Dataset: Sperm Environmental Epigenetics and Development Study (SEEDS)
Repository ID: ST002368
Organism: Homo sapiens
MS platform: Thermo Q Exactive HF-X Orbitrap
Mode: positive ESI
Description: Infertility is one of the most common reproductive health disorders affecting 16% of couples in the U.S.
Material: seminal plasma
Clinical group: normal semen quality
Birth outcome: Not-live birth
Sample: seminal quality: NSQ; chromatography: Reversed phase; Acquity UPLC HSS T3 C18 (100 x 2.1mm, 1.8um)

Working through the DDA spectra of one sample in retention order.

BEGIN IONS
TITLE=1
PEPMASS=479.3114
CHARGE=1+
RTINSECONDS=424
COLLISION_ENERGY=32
70.0652 2 C4H8N+
81.0697 3 C6H9+
84.0807 5 C5H10N+
110.0712 2
149.1203 3 C10H15N+•
234.1498 3 C14H20NO2+
236.1553 2 C18H20+•
237.1595 4 C13H21N2O2+
318.2062 7 C19H28NO3+
350.2318 2 C20H32NO4+
363.2278 9 C20H31N2O4+
434.2900 11 C25H40NO5+ (loss of CH3NO)
461.2985 3
479.3114 100 C26H43N2O6+ (precursor)
END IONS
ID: Ion formula C26H43N2O6+; adduct and structure open. Class: Carboxylic acids and derivatives.

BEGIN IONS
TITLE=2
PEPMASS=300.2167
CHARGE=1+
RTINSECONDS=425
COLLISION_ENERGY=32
71.0493 5 C4H7O+
87.0439 11 C4H7O2+
110.0711 6
125.0949 12
141.0911 99 C8H13O2+
156.0783 5
167.1076 12 C10H15O2+
211.0887 6
211.1329 80 C12H19O3+ (loss of C4H11NO)
211.1791 5
249.0977 5
282.0512 8
284.0375 7
300.2174 100 C16H30NO4+ (precursor)
END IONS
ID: Ion formula C16H30NO4+; adduct and structure open.

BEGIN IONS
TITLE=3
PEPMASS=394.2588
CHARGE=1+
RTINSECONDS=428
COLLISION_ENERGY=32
84.0441 1 C4H6NO+
130.0654 5 C9H8N+
137.0834 1 C8H11NO+•
138.0915 5 C8H12NO+
139.0992 2
143.0738 1 C10H9N+•
144.0801 2 C10H10N+
152.1072 11 C9H14NO+
159.0910 1
188.0698 2 C11H10NO2+
208.1324 2 C12H18NO2+
264.1602 2 C15H22NO3+
376.2482 8 C22H34NO4+ (loss of H2O)
394.2587 100 C22H36NO5+ (precursor)
END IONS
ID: Ion formula C22H36NO5+; adduct and structure open.

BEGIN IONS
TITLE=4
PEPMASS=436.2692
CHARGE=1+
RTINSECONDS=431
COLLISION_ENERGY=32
69.0697 2 C5H9+
70.0654 8 C4H8N+
72.0807 3 C4H10N+
81.0698 8 C6H9+
99.0798 2 C6H11O+
192.1015 2 C11H14NO2+
302.1760 4 C18H24NO3+
320.1881 3
353.2130 4
382.2318 2
400.2506 10
414.1696 3
418.2601 16 C24H36NO5+ (loss of H2O)
436.2700 100 C24H38NO6+ (precursor)
END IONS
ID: Ion formula C24H38NO6+; adduct and structure open.

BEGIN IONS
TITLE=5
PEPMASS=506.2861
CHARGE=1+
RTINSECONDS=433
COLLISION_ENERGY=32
79.0539 2 C6H7+
81.0699 2 C6H9+
83.0605 2 C4H7N2+
95.0604 3 C5H7N2+
110.0714 35 C5H8N3+
112.0871 2 C5H10N3+
136.0867 3 C7H10N3+
156.0772 17 C6H10N3O2+
182.0939 2
425.2451 2 C25H33N2O4+ (loss of CH7NO3)
442.2749 7
460.2806 14 C25H38N3O5+ (loss of CH2O2)
488.2744 24 C26H38N3O6+ (loss of H2O)
506.2863 100 C26H40N3O7+ (precursor)
END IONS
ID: Likely formula C26H39N3O7 ([M+H]+, ion C26H40N3O7+).

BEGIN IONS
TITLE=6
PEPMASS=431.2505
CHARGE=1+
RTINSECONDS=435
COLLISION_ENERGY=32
86.0964 100 C5H12N+
131.1184 10 C6H15N2O+
132.1024 23 C6H14NO2+
159.0763 37 C6H11N2O3+
183.1136 7 C9H15N2O2+
187.0715 36 C7H11N2O4+
203.1403 11
229.1183 58 C10H17N2O4+
254.1492 11 C12H20N3O3+
272.1602 16 C12H22N3O4+
300.1553 40 C13H22N3O5+
318.1641 21
367.2356 7 C18H31N4O4+ (loss of CH2O2 + H2O)
431.2476 24 C19H35N4O7+ (precursor)
END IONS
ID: Likely formula C19H34N4O7 ([M+H]+, ion C19H35N4O7+).

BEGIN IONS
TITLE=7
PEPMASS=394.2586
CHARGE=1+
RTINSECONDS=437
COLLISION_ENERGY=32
81.0700 2 C6H9+
107.0729 1 C7H9N+•
136.0757 1 C8H10NO+
137.0844 1 C8H11NO+•
138.0916 5 C8H12NO+
139.0994 2
150.0923 1 C9H12NO+
151.0991 4 C9H13NO+•
152.1070 9 C9H14NO+
178.1235 1 C11H16NO+
264.1596 2 C15H22NO3+
278.1748 8 C16H24NO3+
376.2481 4 C22H34NO4+ (loss of H2O)
394.2585 100 C22H36NO5+ (precursor)
END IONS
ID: Ion formula C22H36NO5+; adduct and structure open.

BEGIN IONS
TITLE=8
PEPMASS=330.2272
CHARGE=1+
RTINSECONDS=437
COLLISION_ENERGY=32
60.0808 8 C3H10N+
64.9822 2
67.0543 2
81.0699 3 C6H9+
85.0285 65 C4H5O2+
109.1011 6 C8H13+
133.1011 13 C10H13+
144.1022 4 C7H14NO2+
151.1120 9 C10H15O+
157.0502 3 C7H9O4+
229.0370 2
253.1403 13
330.2275 100 C17H32NO5+ (precursor)
END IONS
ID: CAR 10:1;O, C17H31NO5, [M+H]+; acylcarnitine by its class-specific fragments.

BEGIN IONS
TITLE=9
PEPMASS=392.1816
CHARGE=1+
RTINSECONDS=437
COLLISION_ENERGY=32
70.0654 7 C4H8N+
116.0707 64 C5H10NO2+
120.0809 100 C8H10N+
149.0232 11 C8H5O3+
176.1091 3
177.1129 3
184.0236 2
216.1356 4
263.1394 31 C14H19N2O3+
277.1182 20 C14H17N2O4+
278.1771 7
302.8015 3
354.0455 2
374.2349 4
END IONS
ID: Likely formula C19H25N3O6 ([M+H]+, ion C19H26N3O6+). Class: Carboxylic acids and derivatives.
Chance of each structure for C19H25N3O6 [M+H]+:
NC(CCC(=O)NC(Cc1ccccc1)C(=O)N1CCCC1C(=O)O)C(=O)O (in silico), p=20%
none of these, p=80%

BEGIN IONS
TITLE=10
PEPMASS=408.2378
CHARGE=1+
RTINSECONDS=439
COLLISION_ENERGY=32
85.0642 1 C5H9O+
102.0516 1
152.0703 3 C8H10NO2+
166.0863 4 C9H12NO2+
234.1492 3 C14H20NO2+
278.1403 1
280.1555 2 C15H22NO4+
344.2224 2 C21H30NO3+ (loss of CH2O2 + H2O)
361.4052 1
362.2343 4 C21H32NO4+ (loss of CH2O2)
372.2180 1 C22H30NO4+ (loss of 2 H2O)
376.2480 3
390.2292 9 C22H32NO5+ (loss of H2O)
408.2381 100 C22H34NO6+ (precursor)
END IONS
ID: Likely formula C22H33NO6 ([M+H]+, ion C22H34NO6+).

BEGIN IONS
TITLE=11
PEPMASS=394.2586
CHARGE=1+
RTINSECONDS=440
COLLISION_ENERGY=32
81.0700 3 C6H9+
99.0806 1 C6H11O+
107.0728 2 C7H9N+•
108.0803 1 C7H10N+
137.0833 1
138.0915 5 C8H12NO+
139.0996 2
150.0915 1 C9H12NO+
151.0991 6 C9H13NO+•
152.1071 9 C9H14NO+
264.1596 2 C15H22NO3+
278.1750 12 C16H24NO3+
376.2487 5 C22H34NO4+ (loss of H2O)
394.2588 100 C22H36NO5+ (precursor)
END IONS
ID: Ion formula C22H36NO5+; adduct and structure open.

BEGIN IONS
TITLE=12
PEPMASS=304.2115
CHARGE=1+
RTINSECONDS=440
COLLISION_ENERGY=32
60.0807 9 C3H10N+
84.0804 5 C5H10N+
85.0284 67 C4H5O2+
144.1031 5
145.0496 9 C6H9O4+
202.8735 7
218.8693 14
220.8839 9
227.1295 7
265.8453 4
304.2126 100 C15H30NO5+ (precursor)
END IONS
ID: acylcarnitine; CAR 8:0;O; C15H29NO5; [M+H]+.
